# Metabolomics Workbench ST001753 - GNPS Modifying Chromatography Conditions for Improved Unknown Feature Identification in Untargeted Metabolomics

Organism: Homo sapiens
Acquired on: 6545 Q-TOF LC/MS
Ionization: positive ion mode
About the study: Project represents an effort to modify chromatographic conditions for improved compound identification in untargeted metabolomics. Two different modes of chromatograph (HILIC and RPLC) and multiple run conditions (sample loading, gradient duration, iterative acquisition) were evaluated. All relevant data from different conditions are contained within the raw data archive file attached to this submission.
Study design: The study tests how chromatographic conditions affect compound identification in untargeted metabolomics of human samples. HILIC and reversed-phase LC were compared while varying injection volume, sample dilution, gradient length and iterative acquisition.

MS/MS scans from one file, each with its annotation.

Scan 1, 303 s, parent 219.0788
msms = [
    (58.066, 100, "C3H8N+"),
    (58.995, 17, "C2H3S+"),
    (70.065, 6, "C4H8N+"),
    (73.011, 8, "C3H5S+"),
    (82.065, 10, "C5H8N+"),
    (86.990, 5, "C3H3OS+"),
    (99.026, 98, "C5H7S+"),
    (116.017, 28, "C4H6NOS+"),
    (116.053, 22, "C5H10NS+"),
    (116.069, 12, "C5H10NO2+")
]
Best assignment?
C8H15N2O3S+; most likely C8H14N2O3S as [M+H]+. No structure assigned. Likely class: Carboxylic acids and derivatives.
Structure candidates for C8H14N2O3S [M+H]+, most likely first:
- 0.18 CC1(C)NC(C(=O)NCC(=O)O)CS1 (in silico)
- 0.04 CCC1NC(C(=O)NCC(=O)O)CS1 (in silico)
- 0.78 something else

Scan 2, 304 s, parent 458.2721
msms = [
    (70.065, 2, "C4H8N+"),
    (185.092, 1, "C8H13N2O3+"),
    (209.101, 1),
    (215.138, 15, "C10H19N2O3+"),
    (227.113, 20, "C9H15N4O3+"),
    (228.116, 1),
    (244.139, 16, "C9H18N5O3+"),
    (245.140, 1),
    (359.203, 6, "C14H27N6O5+ (loss of C5H9NO)"),
    (458.272, 100, "C19H36N7O6+ (precursor)")
]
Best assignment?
C19H36N7O6+; most likely C19H35N7O6 as [M+H]+. No structure assigned. Likely class: Polypeptides.
Structure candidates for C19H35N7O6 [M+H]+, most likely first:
- 0.20 CC(C)C(NC(=O)C1CCCN1C(=O)C(CCCNC(=N)N)NC(=O)C(N)CO)C(=O)O (in silico)
- 0.80 something else

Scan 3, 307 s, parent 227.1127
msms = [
    (55.019, 83, "C3H3O+"),
    (60.056, 41),
    (70.066, 100, "C4H8N+"),
    (85.063, 29),
    (85.076, 29, "C4H9N2+"),
    (96.045, 62, "C5H6NO+"),
    (106.065, 56, "C7H8N+"),
    (110.071, 26, "C5H8N3+"),
    (112.087, 31, "C5H10N3+"),
    (150.055, 37, "C8H8NO2+ (loss of CH7N3O)")
]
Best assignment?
Composition C9H15N4O3+; not identified further. Possibly formed in the source.

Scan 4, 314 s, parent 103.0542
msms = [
    (43.019, 3),
    (44.992, 3),
    (51.024, 21, "C4H3+ (loss of C4H4)"),
    (55.936, 2),
    (60.003, 4),
    (72.937, 3),
    (77.039, 100, "C6H5+ (loss of C2H2)"),
    (84.996, 2),
    (85.982, 3),
    (103.054, 14, "C8H7+ (precursor)")
]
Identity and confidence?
Composition C8H7+; not identified further. This ion alone may not settle the call.

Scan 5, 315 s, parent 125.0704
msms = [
    (42.034, 3),
    (45.034, 3),
    (54.035, 15, "C3H4N+ (loss of C3H5NO)"),
    (56.050, 6, "C3H6N+ (loss of C3H3NO)"),
    (69.046, 3),
    (81.045, 42, "C4H5N2+ (loss of C2H4O)"),
    (82.053, 100),
    (83.060, 4),
    (110.048, 14),
    (125.071, 14, "C6H9N2O+ (precursor)")
]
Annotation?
Composition C6H9N2O+; not identified further.

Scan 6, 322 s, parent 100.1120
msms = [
    (41.039, 44, "C3H5+ (loss of C3H9N)"),
    (44.014, 77),
    (44.051, 74, "C2H6N+ (loss of C4H8)"),
    (55.055, 100, "C4H7+ (loss of C2H7N)"),
    (56.051, 48, "C3H6N+ (loss of C3H8)"),
    (57.070, 20, "C4H9+ (loss of C2H5N)"),
    (58.030, 97),
    (71.930, 24),
    (72.938, 33),
    (82.066, 13)
]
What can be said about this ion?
C6H14N+; most likely C6H13N as [M+H]+. No structure assigned.
Structure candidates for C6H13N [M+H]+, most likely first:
- 0.07 Hexamethyleneimine, C1CCCNCC1
- 0.06 CC1CCCCN1
- 0.04 4-Methylpiperidine, CC1CCNCC1
- 0.04 Cyclohexylamine, NC1CCCCC1
- 0.79 something else

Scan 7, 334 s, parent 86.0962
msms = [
    (41.039, 71, "C3H5+ (loss of C2H7N)"),
    (42.035, 10, "C2H4N+ (loss of C3H8)"),
    (43.055, 38, "C3H7+ (loss of C2H5N)"),
    (44.051, 100, "C2H6N+ (loss of C3H6)"),
    (56.050, 31, "C3H6N+ (loss of C2H6)"),
    (57.058, 16),
    (57.988, 10),
    (58.065, 9, "C3H8N+ (loss of C2H4)"),
    (58.996, 17),
    (71.073, 9)
]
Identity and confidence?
C5H12N+; most likely C5H11N as [M+H]+. No structure assigned.

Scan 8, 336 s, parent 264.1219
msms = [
    (85.029, 20, "C4H5O2+"),
    (91.054, 45, "C7H7+"),
    (105.070, 45, "C8H9+"),
    (120.081, 73, "C8H10N+"),
    (130.065, 18, "C9H8N+"),
    (132.080, 100, "C9H10N+"),
    (134.097, 22, "C9H12N+"),
    (144.081, 39, "C10H10N+"),
    (162.092, 31, "C10H12NO+"),
    (264.122, 61, "C14H18NO4+ (precursor)")
]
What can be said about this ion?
Composition C14H18NO4+; not identified further.

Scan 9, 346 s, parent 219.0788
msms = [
    (58.066, 54, "C3H8N+"),
    (58.996, 18, "C2H3S+"),
    (70.066, 20, "C4H8N+"),
    (73.011, 14, "C3H5S+"),
    (84.045, 24, "C4H6NO+"),
    (99.027, 82, "C5H7S+"),
    (112.040, 15, "C5H6NO2+"),
    (116.017, 17, "C4H6NOS+"),
    (116.053, 100, "C5H10NS+"),
    (116.070, 42, "C5H10NO2+")
]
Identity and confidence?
C8H15N2O3S+; most likely C8H14N2O3S as [M+H]+. No structure assigned. Likely class: Carboxylic acids and derivatives.
Structure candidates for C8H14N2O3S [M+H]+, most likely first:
- 0.11 CC1(C)NC(C(=O)NCC(=O)O)CS1 (in silico)
- 0.06 CCC1NC(C(=O)NCC(=O)O)CS1 (in silico)
- 0.03 C=CCSCC(N)C(=O)NCC(=O)O (in silico)
- 0.80 something else

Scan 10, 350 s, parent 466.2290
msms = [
    (84.081, 11, "C5H10N+"),
    (120.081, 37, "C8H10N+"),
    (129.103, 24, "C6H13N2O+"),
    (130.087, 12, "C6H12NO2+"),
    (147.113, 31, "C6H15N2O2+"),
    (294.181, 13, "C15H24N3O3+"),
    (351.202, 22, "C17H27N4O4+"),
    (448.217, 10, "C21H30N5O6+ (loss of H2O)"),
    (449.203, 14, "C21H29N4O7+ (loss of NH3)"),
    (466.229, 100, "C21H32N5O7+ (precursor)")
]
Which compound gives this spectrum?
C21H32N5O7+; most likely C21H31N5O7 as [M+H]+. No structure assigned.
Structure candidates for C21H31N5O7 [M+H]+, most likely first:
- 0.22 NCCCCC(NC(=O)C(Cc1ccccc1)NC(=O)CNC(=O)C(N)CC(=O)O)C(=O)O (in silico)
- 0.78 something else

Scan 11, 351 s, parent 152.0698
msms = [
    (43.019, 16, "C2H3O+"),
    (65.039, 16, "C5H5+ (loss of C3H5NO2)"),
    (82.066, 4, "C5H8N+ (loss of C3H2O2)"),
    (92.050, 10, "C6H6N+ (loss of C2H4O2)"),
    (93.034, 25, "C6H5O+ (loss of C2H5NO)"),
    (110.036, 3),
    (110.061, 100, "C6H8NO+ (loss of C2H2O)"),
    (134.059, 2),
    (135.030, 6),
    (152.069, 7, "C8H10NO2+ (precursor)")
]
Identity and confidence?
C8H9NO2, seen as [M+H]+. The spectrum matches Acetaminophen, CC(=O)Nc1ccc(O)cc1 (MSI level 2). The spectrum does not separate it from 2-Acetamidophenol (CC(=O)Nc1ccccc1O). Belongs to Benzenoids > Phenols.

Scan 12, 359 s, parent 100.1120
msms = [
    (41.040, 60, "C3H5+ (loss of C3H9N)"),
    (44.014, 34),
    (44.051, 60, "C2H6N+ (loss of C4H8)"),
    (55.056, 100, "C4H7+ (loss of C2H7N)"),
    (56.051, 38, "C3H6N+ (loss of C3H8)"),
    (67.043, 40),
    (71.930, 14),
    (72.082, 19, "C4H10N+ (loss of C2H4)"),
    (72.938, 48),
    (100.112, 18, "C6H14N+ (precursor)")
]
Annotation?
C6H14N+; most likely C6H13N as [M+H]+. No structure assigned.
Structure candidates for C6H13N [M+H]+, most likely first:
- 0.07 Hexamethyleneimine, C1CCCNCC1
- 0.06 CC1CCCCN1
- 0.04 4-Methylpiperidine, CC1CCNCC1
- 0.04 Cyclohexylamine, NC1CCCCC1
- 0.79 something else

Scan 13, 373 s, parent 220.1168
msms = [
    (43.019, 49, "C2H3O+"),
    (45.034, 18, "C2H5O+"),
    (57.071, 15, "C4H9+"),
    (59.050, 26, "C3H7O+"),
    (67.055, 17, "C5H7+"),
    (72.045, 26, "C3H6NO+"),
    (85.065, 35, "C5H9O+"),
    (90.056, 100, "C3H8NO2+"),
    (98.024, 35, "C4H4NO2+"),
    (124.076, 27, "C7H10NO+ (loss of C2H8O4)")
]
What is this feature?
pantothenic acid, C9H17NO5, [M+H]+, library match (level 2). SMILES CC(C)(CO)C(O)C(=O)NCCC(=O)O

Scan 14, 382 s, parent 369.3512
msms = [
    (95.087, 36, "C7H11+"),
    (97.101, 23, "C7H13+"),
    (109.102, 61, "C8H13+"),
    (123.117, 40, "C9H15+"),
    (135.117, 44, "C10H15+"),
    (147.117, 59, "C11H15+"),
    (161.133, 58, "C12H17+"),
    (175.148, 24, "C13H19+"),
    (243.211, 38, "C18H27+"),
    (369.349, 100, "C27H45+ (precursor)")
]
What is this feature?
Level 4: C27H45+.

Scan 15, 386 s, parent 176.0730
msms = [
    (44.980, 8, "CHS+"),
    (53.040, 25, "C4H5+"),
    (55.055, 60, "C4H7+"),
    (56.051, 5, "C3H6N+"),
    (58.996, 88, "C2H3S+"),
    (72.081, 100, "C4H10N+"),
    (74.006, 17, "C2H4NS+"),
    (86.991, 21, "C3H3OS+ (loss of C4H11NO)"),
    (87.027, 53, "C4H7S+ (loss of C3H7NO2)"),
    (130.068, 7, "C6H12NS+ (loss of CH2O2)")
]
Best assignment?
C7H14NO2S+; most likely C7H13NO2S as [M+H]+. No structure assigned. Likely class: Carboxylic acids and derivatives.
Structure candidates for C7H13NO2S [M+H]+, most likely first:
- 0.30 2-propan-2-yl-1,3-thiazolidine-4-carboxylic acid, CC(C)C1NC(C(=O)O)CS1
- 0.10 5,6-dimethylthiomorpholine-3-carboxylic acid, CC1NC(C(=O)O)CSC1C
- 0.06 CC1(C)CNC(C(=O)O)CS1 (in silico)
- 0.03 2-propyl-1,3-thiazolidine-4-carboxylic acid, CCCC1NC(C(=O)O)CS1
- 0.51 something else

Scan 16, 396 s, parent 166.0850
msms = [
    (56.966, 6),
    (59.074, 6),
    (79.053, 8, "C6H7+ (*c1ccccc1)"),
    (91.055, 8, "C7H7+ benzyl/tropylium"),
    (93.070, 9, "C7H9+ (*Cc1ccccc1)"),
    (103.055, 40, "C8H7+ (loss of CH5NO2)"),
    (107.051, 14),
    (120.081, 100, "C8H10N+ phenylalanine immonium"),
    (125.034, 5),
    (166.084, 10, "C9H12NO2+ (precursor)")
]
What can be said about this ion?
[M+H]+, C9H11NO2, NC(Cc1ccccc1)C(=O)O, Phenylalanine [level 2]. (Organic acids and derivatives > Carboxylic acids and derivatives)

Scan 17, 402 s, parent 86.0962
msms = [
    (41.039, 64, "C3H5+ (loss of C2H7N)"),
    (42.034, 23, "C2H4N+ (loss of C3H8)"),
    (43.043, 12),
    (43.055, 62, "C3H7+ (loss of C2H5N)"),
    (44.013, 11),
    (44.051, 100, "C2H6N+ (loss of C3H6)"),
    (56.051, 22),
    (57.058, 31),
    (58.995, 27),
    (86.097, 17, "C5H12N+ (precursor)")
]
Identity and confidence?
C5H12N+; most likely C5H11N as [M+H]+. No structure assigned.

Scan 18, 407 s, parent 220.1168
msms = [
    (43.019, 32, "C2H3O+"),
    (57.070, 17, "C4H9+"),
    (59.050, 19, "C3H7O+"),
    (67.054, 12, "C5H7+"),
    (72.045, 28, "C3H6NO+"),
    (85.065, 29, "C5H9O+"),
    (90.055, 100, "C3H8NO2+"),
    (98.024, 23, "C4H4NO2+"),
    (124.075, 19, "C7H10NO+ (loss of C2H8O4)"),
    (184.096, 12, "C9H14NO3+ (loss of 2 H2O)")
]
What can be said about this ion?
[M+H]+, C9H17NO5, CC(C)(CO)C(O)C(=O)NCCC(=O)O, pantothenic acid [level 2]

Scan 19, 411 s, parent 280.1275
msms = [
    (87.056, 55, "C3H7N2O+"),
    (91.055, 28, "C7H7+"),
    (104.107, 13),
    (120.081, 61, "C8H10N+"),
    (131.049, 16, "C9H7O+"),
    (172.076, 22, "C11H10NO+"),
    (175.086, 100, "C10H11N2O+"),
    (182.059, 19, "C12H8NO+ (loss of CH10N2O3)"),
    (200.070, 91, "C12H10NO2+ (loss of CH8N2O2)"),
    (221.017, 13)
]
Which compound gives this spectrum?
C13H17N3O4, [M+H]+: asparaginyl-phenylalanine or an isomer (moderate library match). NC(=O)CC(N)C(=O)NC(Cc1ccccc1)C(=O)O. Compound class: Carboxylic acids and derivatives.

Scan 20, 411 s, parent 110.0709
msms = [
    (56.050, 100, "C3H6N+ (loss of C2H2N2)"),
    (66.034, 10, "C4H4N+ (loss of CH4N2)"),
    (68.983, 18),
    (69.045, 6, "C3H5N2+ (loss of C2H3N)"),
    (81.045, 11, "C4H5N2+ (loss of CH3N)"),
    (81.938, 7),
    (82.053, 18),
    (83.061, 73, "C4H7N2+ (loss of HCN)"),
    (93.046, 53, "C5H5N2+ (loss of NH3)"),
    (110.071, 17, "C5H8N3+ (precursor)")
]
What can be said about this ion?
Composition C5H8N3+; not identified further.

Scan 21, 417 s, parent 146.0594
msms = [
    (65.039, 1),
    (91.055, 66, "C7H7+ (loss of C2HNO)"),
    (117.058, 15),
    (118.066, 100, "C8H8N+ (loss of CO)"),
    (146.060, 1, "C9H8NO+ (precursor)")
]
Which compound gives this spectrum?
Composition C9H8NO+; not identified further. Possibly formed in the source.

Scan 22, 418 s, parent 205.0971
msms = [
    (118.065, 44, "C8H8N+ (*c1c[nH]c2ccccc12)"),
    (130.065, 4, "C9H8N+ indolylmethyl (quinolinium)"),
    (132.081, 12, "C9H10N+ (*Cc1c[nH]c2ccccc12)"),
    (142.065, 5, "C10H8N+ (loss of CH5NO2)"),
    (143.073, 6),
    (144.081, 25, "C10H10N+ (loss of CH3NO2)"),
    (146.060, 100, "C9H8NO+ (loss of C2H5NO)"),
    (159.091, 8, "C10H11N2+ tryptophan immonium"),
    (170.059, 8, "C11H8NO+ (loss of H2O + NH3)"),
    (188.070, 15, "C11H10NO2+ (loss of NH3)")
]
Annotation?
Putatively Tryptophan (C11H12N2O2, [M+H]+): c12ccccc1c(CC(N)C(=O)O)c[nH]2

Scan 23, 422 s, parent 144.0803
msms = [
    (77.039, 3, "C6H5+ (loss of C4H5N)"),
    (91.054, 11, "C7H7+ (loss of C3H3N)"),
    (103.055, 3, "C8H7+ (loss of C2H3N)"),
    (115.054, 19, "C9H7+ (loss of CH3N)"),
    (116.055, 6),
    (117.070, 37, "C9H9+ (loss of HCN)"),
    (118.064, 3, "C8H8N+ (loss of C2H2)"),
    (127.054, 20, "C10H7+ (loss of NH3)"),
    (128.052, 4),
    (144.080, 100, "C10H10N+ (precursor)")
]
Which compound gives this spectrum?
Composition C10H10N+; not identified further. Possibly formed in the source.

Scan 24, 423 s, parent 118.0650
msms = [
    (58.066, 1),
    (65.039, 6, "C5H5+ (loss of C3H3N)"),
    (90.046, 1),
    (91.055, 100, "C7H7+ (loss of HCN)"),
    (118.065, 61, "C8H8N+ (precursor)")
]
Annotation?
Composition C8H8N+; not identified further.

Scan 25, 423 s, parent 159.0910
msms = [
    (105.070, 3),
    (115.054, 34, "C9H7+ (loss of CH4N2)"),
    (116.049, 4),
    (117.057, 47),
    (118.065, 3),
    (130.065, 45, "C9H8N+ (loss of CH3N)"),
    (132.081, 100, "C9H10N+ (loss of HCN)"),
    (142.065, 37, "C10H8N+ (loss of NH3)"),
    (143.073, 3),
    (159.091, 20, "C10H11N2+ (precursor)")
]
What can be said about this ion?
C10H11N2+; most likely C10H10N2 as [M+H]+. No structure assigned.
Structure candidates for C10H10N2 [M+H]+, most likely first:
- 0.15 1,2,3,4-tetrahydropyrrolo[2,3-b]indole, c1ccc2c3c([nH]c2c1)NCC3
- 0.85 something else

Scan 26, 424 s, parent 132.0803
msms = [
    (77.039, 8, "C6H5+ (loss of C3H5N)"),
    (79.054, 6, "C6H7+ (loss of C3H3N)"),
    (90.047, 3),
    (91.054, 5, "C7H7+ (loss of C2H3N)"),
    (93.058, 6),
    (105.070, 19, "C8H9+ (loss of HCN)"),
    (115.054, 43, "C9H7+ (loss of NH3)"),
    (117.058, 100),
    (130.065, 14),
    (132.081, 59, "C9H10N+ (precursor)")
]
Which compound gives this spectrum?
Composition C9H10N+; not identified further.

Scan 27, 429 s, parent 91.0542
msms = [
    (41.039, 10, "C3H5+ (loss of C4H2)"),
    (51.024, 6, "C4H3+ (loss of C3H4)"),
    (63.023, 9, "C5H3+ (loss of C2H4)"),
    (65.039, 100, "C5H5+ (loss of C2H2)"),
    (91.055, 64, "C7H7+ (precursor)")
]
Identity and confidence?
Composition C7H7+; not identified further.

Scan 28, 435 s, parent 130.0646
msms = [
    (41.039, 1),
    (51.023, 1, "C4H3+ (loss of C5H5N)"),
    (56.943, 1),
    (57.070, 1),
    (77.039, 28, "C6H5+ (loss of C3H3N)"),
    (102.046, 2),
    (103.054, 27, "C8H7+ (loss of HCN)"),
    (128.049, 5),
    (130.065, 100, "C9H8N+ (precursor)")
]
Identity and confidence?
Composition C9H8N+; not identified further.

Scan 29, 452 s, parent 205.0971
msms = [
    (118.065, 44, "C8H8N+ (*c1c[nH]c2ccccc12)"),
    (130.065, 4, "C9H8N+ indolylmethyl (quinolinium)"),
    (132.080, 13, "C9H10N+ (*Cc1c[nH]c2ccccc12)"),
    (142.065, 6, "C10H8N+ (loss of CH5NO2)"),
    (143.072, 7),
    (144.080, 25, "C10H10N+ (loss of CH3NO2)"),
    (146.060, 100, "C9H8NO+ (loss of C2H5NO)"),
    (159.091, 9, "C10H11N2+ tryptophan immonium"),
    (170.059, 8, "C11H8NO+ (loss of H2O + NH3)"),
    (188.070, 16, "C11H10NO2+ (loss of NH3)")
]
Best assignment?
[M+H]+ of Tryptophan (C11H12N2O2); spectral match. NC(Cc1c[nH]c2ccccc12)C(=O)O

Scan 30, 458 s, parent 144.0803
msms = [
    (55.935, 6),
    (77.039, 4, "C6H5+ (loss of C4H5N)"),
    (91.054, 13, "C7H7+ (loss of C3H3N)"),
    (98.060, 3),
    (103.055, 4, "C8H7+ (loss of C2H3N)"),
    (115.054, 22, "C9H7+ (loss of CH3N)"),
    (116.053, 9),
    (117.069, 50, "C9H9+ (loss of HCN)"),
    (127.054, 25, "C10H7+ (loss of NH3)"),
    (144.080, 100, "C10H10N+ (precursor)")
]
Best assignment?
Composition C10H10N+; not identified further.

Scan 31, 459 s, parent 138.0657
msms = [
    (42.035, 100, "C2H4N+ (loss of C4H4N2O)"),
    (54.034, 4, "C3H4N+ (loss of C3H4N2O)"),
    (56.050, 11, "C3H6N+ (loss of C3H2N2O)"),
    (68.037, 5),
    (69.045, 18, "C3H5N2+ (loss of C3H3NO)"),
    (81.045, 5, "C4H5N2+ (loss of C2H3NO)"),
    (83.060, 25, "C4H7N2+ (loss of C2HNO)"),
    (110.071, 8, "C5H8N3+ (loss of CO)"),
    (123.043, 18),
    (138.066, 4, "C6H8N3O+ (precursor)")
]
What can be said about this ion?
Composition C6H8N3O+; not identified further.

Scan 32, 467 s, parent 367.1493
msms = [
    (130.065, 21, "C9H8N+"),
    (144.080, 21, "C10H10N+"),
    (146.059, 16, "C9H8NO+"),
    (156.080, 28, "C11H10N+"),
    (188.070, 100, "C11H10NO2+"),
    (229.096, 81, "C13H13N2O2+"),
    (258.111, 24, "C15H16NO3+"),
    (276.122, 28, "C15H18NO4+ (loss of C2H5NO3)"),
    (332.111, 67, "C17H18NO6+ (loss of H2O + NH3)"),
    (349.138, 17)
]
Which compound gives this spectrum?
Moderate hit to 1-beta-D-Glucopyranosyl-L-tryptophan, NC(Cc1cn(C2OC(CO)C(O)C(O)C2O)c2ccccc12)C(=O)O; C17H22N2O7 as [M+H]+. The formula is firmer than the structure.

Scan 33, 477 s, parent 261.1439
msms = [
    (56.050, 3, "C3H6N+"),
    (69.070, 5),
    (84.045, 44, "C4H6NO+"),
    (86.097, 100, "C5H12N+"),
    (102.054, 2, "C4H8NO2+"),
    (130.050, 12, "C5H8NO3+"),
    (132.101, 15, "C6H14NO2+"),
    (170.117, 5, "C9H16NO2+ (loss of C2H5NO3)"),
    (198.111, 13, "C10H16NO3+ (loss of CH5NO2)"),
    (244.117, 3, "C11H18NO5+ (loss of NH3)")
]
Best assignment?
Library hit: gamma-Glutamylleucine; C11H20N2O5; [M+H]+; CC(C)CC(NC(=O)CCC(N)C(=O)O)C(=O)O. A positional isomer or stereoisomer could give the same spectrum. Belongs to Organic acids and derivatives / Carboxylic acids and derivatives.

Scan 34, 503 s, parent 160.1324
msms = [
    (42.034, 17),
    (55.019, 63, "C3H3O+"),
    (55.055, 100, "C4H7+"),
    (56.050, 26),
    (60.046, 13),
    (69.070, 13, "C5H9+ (loss of C3H9NO2)"),
    (74.060, 15),
    (83.086, 22, "C6H11+ (loss of C2H7NO2)"),
    (97.102, 18, "C7H13+ (loss of CH5NO2)"),
    (142.122, 14, "C8H16NO+ (loss of H2O)")
]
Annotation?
Tentative: Pregabalin (C8H17NO2, [M+H]+), CC(C)CC(CN)CC(=O)O, or a close isomer. Alternative with the same formula: 8-aminooctanoic acid (NCCCCCCCC(=O)O).

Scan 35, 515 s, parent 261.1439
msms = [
    (44.051, 3),
    (69.070, 2),
    (84.045, 53, "C4H6NO+"),
    (86.097, 100, "C5H12N+"),
    (130.050, 13, "C5H8NO3+"),
    (132.102, 14, "C6H14NO2+"),
    (142.049, 4, "C6H8NO3+"),
    (170.117, 4, "C9H16NO2+ (loss of C2H5NO3)"),
    (198.111, 9, "C10H16NO3+ (loss of CH5NO2)"),
    (244.116, 5, "C11H18NO5+ (loss of NH3)")
]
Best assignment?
Level 2: gamma-Glutamylleucine | C11H20N2O5 | [M+H]+ | C(CC(=O)NC(CC(C)C)C(=O)O)C(N)C(=O)O No standard was run, so an isomer is possible. Belongs to Organic acids and derivatives > Carboxylic acids and derivatives.

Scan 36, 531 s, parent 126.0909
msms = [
    (41.039, 7, "C3H5+ (loss of C4H7NO)"),
    (43.055, 3),
    (68.050, 3),
    (69.034, 23, "C4H5O+ (loss of C3H7N)"),
    (70.066, 39, "C4H8N+ (loss of C3H4O)"),
    (84.960, 1),
    (98.060, 100, "C5H8NO+ (loss of C2H4)"),
    (126.091, 37, "C7H12NO+ (precursor)")
]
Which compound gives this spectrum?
Composition C7H12NO+; not identified further.
Structure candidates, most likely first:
- 0.34 1-(3-hydroxypropyl)pyrrolidin-2-one, O=C1CCCN1CCCO as [M+H-H2O]+
- 0.03 1-prop-2-enylpyrrolidin-2-one, C=CCN1CCCC1=O as [M+H]+
- 0.63 something else

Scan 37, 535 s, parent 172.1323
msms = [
    (55.019, 100, "C3H3O+"),
    (67.055, 32, "C5H7+"),
    (91.055, 22, "C7H7+ (loss of C2H11NO2)"),
    (93.070, 17, "C7H9+ (loss of C2H9NO2)"),
    (95.086, 55, "C7H11+ (loss of C2H7NO2)"),
    (109.101, 22, "C8H13+ (loss of CH5NO2)"),
    (119.086, 25, "C9H11+ (loss of 2 H2O + NH3)"),
    (136.112, 8, "C9H14N+ (loss of 2 H2O)"),
    (137.096, 64, "C9H13O+ (loss of H2O + NH3)"),
    (154.122, 53, "C9H16NO+ (loss of H2O)")
]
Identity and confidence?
[M+H]+, C9H17NO2, NCC1(CC(=O)O)CCCCC1, gabapentin [level 2]

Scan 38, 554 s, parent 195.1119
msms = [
    (70.066, 100, "C4H8N+"),
    (98.060, 55, "C5H8NO+ (loss of C5H7NO)"),
    (151.124, 1),
    (195.112, 33, "C10H15N2O2+ (precursor)")
]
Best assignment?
Composition C10H15N2O2+; not identified further.
